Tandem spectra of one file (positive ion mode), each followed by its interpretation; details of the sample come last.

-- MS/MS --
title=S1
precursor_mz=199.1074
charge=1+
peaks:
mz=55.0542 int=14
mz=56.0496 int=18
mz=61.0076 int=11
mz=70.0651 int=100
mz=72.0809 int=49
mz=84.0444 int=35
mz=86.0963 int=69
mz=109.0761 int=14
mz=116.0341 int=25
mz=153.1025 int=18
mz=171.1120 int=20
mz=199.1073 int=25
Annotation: Composition C9H15N2O3+; not identified further. Retention 8.0 min. CE 50.
Peak assignments: 199.1073: C9H15N2O3+ (precursor); 171.1120: C8H15N2O2+ (CO lost); 153.1025: C8H13N2O+ (CH2O2 lost); 116.0341: C4H6NO3+ (C5H9N lost); 109.0761: C6H9N2+ (C3H6O3 lost); 86.0963: C5H12N+; 84.0444: C4H6NO+; 72.0809: C4H10N+; 70.0651: C4H8N+; 56.0496: C3H6N+; 55.0542: C4H7+

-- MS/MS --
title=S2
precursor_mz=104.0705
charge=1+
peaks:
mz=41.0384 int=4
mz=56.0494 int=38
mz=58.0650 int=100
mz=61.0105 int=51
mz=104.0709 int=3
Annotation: C4H10NO2+; most likely C4H9NO2 as [M+H]+. No structure assigned. Likely class: Carboxylic acids and derivatives. Retention 8.0 min. CE 50.
Peak assignments: 104.0709: C4H10NO2+ (precursor); 58.0650: C3H8N+ (CH2O2 lost); 56.0494: C3H6N+ (CH4O2 lost); 41.0384: C3H5+ (CH5NO2 lost)
Candidates for C4H9NO2 [M+H]+, with the chance of each: 5% 2-aminobutyric acid, CCC(N)C(=O)O; 3% N-Ethylglycine, CCNCC(=O)O; 3% Dimethylglycine, CN(C)CC(=O)O; 89% something else

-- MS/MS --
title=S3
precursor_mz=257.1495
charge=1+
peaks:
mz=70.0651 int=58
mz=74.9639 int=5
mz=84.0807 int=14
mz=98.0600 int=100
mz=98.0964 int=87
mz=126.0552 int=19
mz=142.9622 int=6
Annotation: Composition C12H21N2O4+; not identified further. Retention 8.0 min. CE 50.
Peak assignments: 126.0552: C6H8NO2+; 98.0964: C6H12N+; 98.0600: C5H8NO+; 84.0807: C5H10N+; 70.0651: C4H8N+
Candidates for C12H20N2O4 [M+H]+, with the chance of each: 6% CCC(C)C(NC(=O)C1CCCN1C=O)C(=O)O (in silico); 4% CC(C)CC(NC(=O)C1CCCN1C=O)C(=O)O (in silico); 90% something else

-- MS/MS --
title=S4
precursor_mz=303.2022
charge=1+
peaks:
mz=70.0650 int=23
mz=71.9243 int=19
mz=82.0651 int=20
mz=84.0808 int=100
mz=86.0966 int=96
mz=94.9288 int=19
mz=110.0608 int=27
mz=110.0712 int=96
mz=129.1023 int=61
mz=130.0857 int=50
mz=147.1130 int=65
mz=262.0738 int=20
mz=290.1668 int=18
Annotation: C13H27N4O4+; most likely C13H26N4O4 as [M+H]+. No structure assigned. Retention 8.0 min. CE 50.
Peak assignments: 147.1130: C6H15N2O2+; 130.0857: C6H12NO2+; 129.1023: C6H13N2O+; 110.0712: C5H8N3+; 110.0608: C6H8NO+; 86.0966: C5H12N+; 84.0808: C5H10N+; 82.0651: C5H8N+; 70.0650: C4H8N+
Candidates for C13H26N4O4 [M+H]+, with the chance of each: 17% CCC(C)C(NC(N)=O)C(=O)NC(CCCCN)C(=O)O (in silico); 83% something else

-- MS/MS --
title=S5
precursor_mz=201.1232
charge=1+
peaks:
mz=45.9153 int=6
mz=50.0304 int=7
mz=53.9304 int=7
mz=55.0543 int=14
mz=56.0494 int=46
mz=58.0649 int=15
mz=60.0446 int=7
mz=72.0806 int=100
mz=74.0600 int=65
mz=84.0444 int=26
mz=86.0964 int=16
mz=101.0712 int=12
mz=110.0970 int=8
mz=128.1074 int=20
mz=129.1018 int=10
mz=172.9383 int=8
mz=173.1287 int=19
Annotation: Composition C9H17N2O3+; not identified further. Retention 8.0 min. CE 50.
Peak assignments: 173.1287: C8H17N2O2+ (CO lost); 129.1018: C6H13N2O+ (C3H4O2 lost); 128.1074: C7H14NO+ (C2H3NO2 lost); 110.0970: C7H12N+ (C2H5NO3 lost); 101.0712: C4H9N2O+; 86.0964: C5H12N+; 84.0444: C4H6NO+; 74.0600: C3H8NO+; 72.0806: C4H10N+; 60.0446: C2H6NO+; 58.0649: C3H8N+; 56.0494: C3H6N+; 55.0543: C4H7+

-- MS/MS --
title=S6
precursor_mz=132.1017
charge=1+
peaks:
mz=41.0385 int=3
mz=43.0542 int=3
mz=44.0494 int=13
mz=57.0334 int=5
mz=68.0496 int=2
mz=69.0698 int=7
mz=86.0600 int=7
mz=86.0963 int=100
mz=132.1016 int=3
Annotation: [M+H]+ of C6H13NO2. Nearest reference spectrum Leucine, CC(C)CC(N)C(=O)O; the fit is partial, so an isomer is as likely. Alternative with the same formula: Norleucine (CCCCC(N)C(=O)O). Retention 8.0 min. CE 50.
Peak assignments: 132.1016: C6H14NO2+ (precursor); 86.0963: C5H12N+ (CH2O2 lost); 69.0698: C5H9+ (CH5NO2 lost); 44.0494: C2H6N+ (C4H8O2 lost); 43.0542: C3H7+ (C3H7NO2 lost); 41.0385: C3H5+ (C3H9NO2 lost)

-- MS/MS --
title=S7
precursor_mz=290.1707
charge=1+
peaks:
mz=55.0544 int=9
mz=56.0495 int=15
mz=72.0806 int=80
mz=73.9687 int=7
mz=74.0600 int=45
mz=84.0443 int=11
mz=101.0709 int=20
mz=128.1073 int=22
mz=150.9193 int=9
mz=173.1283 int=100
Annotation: Composition C12H24N3O5+; not identified further. Retention 8.0 min. CE 50.
Peak assignments: 173.1283: C8H17N2O2+; 128.1073: C7H14NO+; 101.0709: C4H9N2O+; 84.0443: C4H6NO+; 74.0600: C3H8NO+; 72.0806: C4H10N+; 56.0495: C3H6N+; 55.0544: C4H7+

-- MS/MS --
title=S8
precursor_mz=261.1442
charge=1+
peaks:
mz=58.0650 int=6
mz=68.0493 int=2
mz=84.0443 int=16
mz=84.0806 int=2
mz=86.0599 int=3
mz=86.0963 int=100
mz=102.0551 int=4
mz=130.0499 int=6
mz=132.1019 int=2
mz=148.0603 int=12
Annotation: C11H20N2O5, [M+H]+: Leu-Glu or an isomer (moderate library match). C(CC(NC(=O)C(N)CC(C)C)C(=O)O)C(=O)O The isomer Isoleucylglutamate (CCC(C)C(N)C(=O)NC(CCC(=O)O)C(=O)O) fits about as well. Class: Carboxylic acids and derivatives. Retention 8.0 min. CE 50.
Peak assignments: 148.0603: C5H10NO4+; 130.0499: C5H8NO3+; 102.0551: C4H8NO2+; 86.0963: C5H12N+; 84.0806: C5H10N+; 84.0443: C4H6NO+

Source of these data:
Organism: Escherichia coli
Mass spectrometer: Thermo Orbitrap Exploris 240
Strain: clinical isolate
Treatment: untreated growth control
Time: 4 h
Material: culture supernatant
Title: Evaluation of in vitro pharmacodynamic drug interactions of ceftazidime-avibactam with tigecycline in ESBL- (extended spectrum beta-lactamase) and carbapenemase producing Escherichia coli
